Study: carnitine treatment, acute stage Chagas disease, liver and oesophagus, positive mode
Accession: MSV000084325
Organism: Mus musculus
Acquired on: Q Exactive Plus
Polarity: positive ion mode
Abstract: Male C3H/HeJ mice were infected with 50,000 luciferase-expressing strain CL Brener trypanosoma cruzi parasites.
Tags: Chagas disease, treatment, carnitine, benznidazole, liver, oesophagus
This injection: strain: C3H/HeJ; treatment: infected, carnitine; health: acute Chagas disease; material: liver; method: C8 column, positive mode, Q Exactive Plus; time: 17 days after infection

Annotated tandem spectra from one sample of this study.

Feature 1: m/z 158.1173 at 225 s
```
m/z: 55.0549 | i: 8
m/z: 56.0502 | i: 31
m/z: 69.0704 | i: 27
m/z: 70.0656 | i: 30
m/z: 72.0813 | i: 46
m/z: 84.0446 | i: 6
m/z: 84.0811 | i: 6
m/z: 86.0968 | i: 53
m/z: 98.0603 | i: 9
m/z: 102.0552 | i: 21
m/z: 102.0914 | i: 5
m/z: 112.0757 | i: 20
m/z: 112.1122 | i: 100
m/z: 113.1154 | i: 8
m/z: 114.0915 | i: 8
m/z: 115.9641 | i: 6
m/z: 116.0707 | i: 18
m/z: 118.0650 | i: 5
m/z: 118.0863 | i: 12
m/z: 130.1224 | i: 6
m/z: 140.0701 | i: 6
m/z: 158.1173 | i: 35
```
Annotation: Fragments: 112.1122 C7H14N+, 86.0968 C5H12N+. C8H16NO2+; most likely C8H15NO2 as [M+H]+. No structure assigned.
Possible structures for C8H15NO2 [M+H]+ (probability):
  2-(ethenylamino)-4-methylpentanoic acid, C=CNC(CC(C)C)C(=O)O: 0.12
  2-methyl-4-(2-methylpropyl)-1,3-oxazolidin-5-one, CC(C)CC1NC(C)OC1=O: 0.04
  other: 0.84

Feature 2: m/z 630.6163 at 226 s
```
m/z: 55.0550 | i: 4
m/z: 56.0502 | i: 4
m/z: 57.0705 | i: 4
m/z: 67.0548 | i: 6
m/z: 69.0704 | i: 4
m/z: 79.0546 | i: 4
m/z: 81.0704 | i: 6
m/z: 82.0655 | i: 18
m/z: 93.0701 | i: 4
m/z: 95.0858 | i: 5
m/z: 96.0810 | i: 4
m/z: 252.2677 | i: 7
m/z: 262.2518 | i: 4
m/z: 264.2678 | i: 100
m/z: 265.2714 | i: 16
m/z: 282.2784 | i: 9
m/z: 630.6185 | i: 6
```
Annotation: Head-group and chain ions give ceramide: Cer 18:1;O2/24:1, C42H81NO3, [M+H-H2O]+.

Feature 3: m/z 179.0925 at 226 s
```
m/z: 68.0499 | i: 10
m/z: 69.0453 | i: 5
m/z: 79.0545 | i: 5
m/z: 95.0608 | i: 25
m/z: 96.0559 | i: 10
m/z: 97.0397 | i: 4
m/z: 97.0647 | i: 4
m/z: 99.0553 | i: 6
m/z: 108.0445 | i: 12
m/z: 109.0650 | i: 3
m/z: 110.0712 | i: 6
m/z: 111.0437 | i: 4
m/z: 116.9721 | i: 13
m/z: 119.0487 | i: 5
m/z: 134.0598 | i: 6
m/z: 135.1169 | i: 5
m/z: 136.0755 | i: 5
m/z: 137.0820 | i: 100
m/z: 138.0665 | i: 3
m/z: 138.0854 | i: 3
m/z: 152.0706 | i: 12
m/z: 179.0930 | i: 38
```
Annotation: Fragment formulas: 137.0820 C6H9N4+, 108.0445 C6H6NO+, 99.0553 C4H7N2O+, 96.0559 C4H6N3+, 95.0608 C5H7N2+, 68.0499 C4H6N+. Composition C8H11N4O+; not identified further.

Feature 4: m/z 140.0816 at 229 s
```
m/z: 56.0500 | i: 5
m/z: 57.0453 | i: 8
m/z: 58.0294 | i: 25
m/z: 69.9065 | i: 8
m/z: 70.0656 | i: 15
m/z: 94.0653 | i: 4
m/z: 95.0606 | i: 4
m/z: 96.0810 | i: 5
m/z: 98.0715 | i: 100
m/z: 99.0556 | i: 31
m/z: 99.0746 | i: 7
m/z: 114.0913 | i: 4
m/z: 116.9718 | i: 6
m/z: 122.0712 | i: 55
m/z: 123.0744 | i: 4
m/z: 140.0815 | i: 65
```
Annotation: Main product ions: 122.0712 C6H8N3+, 99.0556 C4H7N2O+, 98.0715 C4H8N3+, 58.0294 C2H4NO+. Composition C6H10N3O+; not identified further.

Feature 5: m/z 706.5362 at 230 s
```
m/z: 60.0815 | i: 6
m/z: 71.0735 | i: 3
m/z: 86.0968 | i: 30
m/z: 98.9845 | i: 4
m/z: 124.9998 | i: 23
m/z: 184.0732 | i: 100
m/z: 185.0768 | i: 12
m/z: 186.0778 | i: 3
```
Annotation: Assigned ions: 184.0732 C5H15NO4P+, 124.9998 C2H6O4P+, 86.0968 C5H12N+, 60.0815 C3H10N+. Fragments are those of a phosphatidylcholine. Mass fits PC 30:0, C38H76NO8P, as [M+H]+.
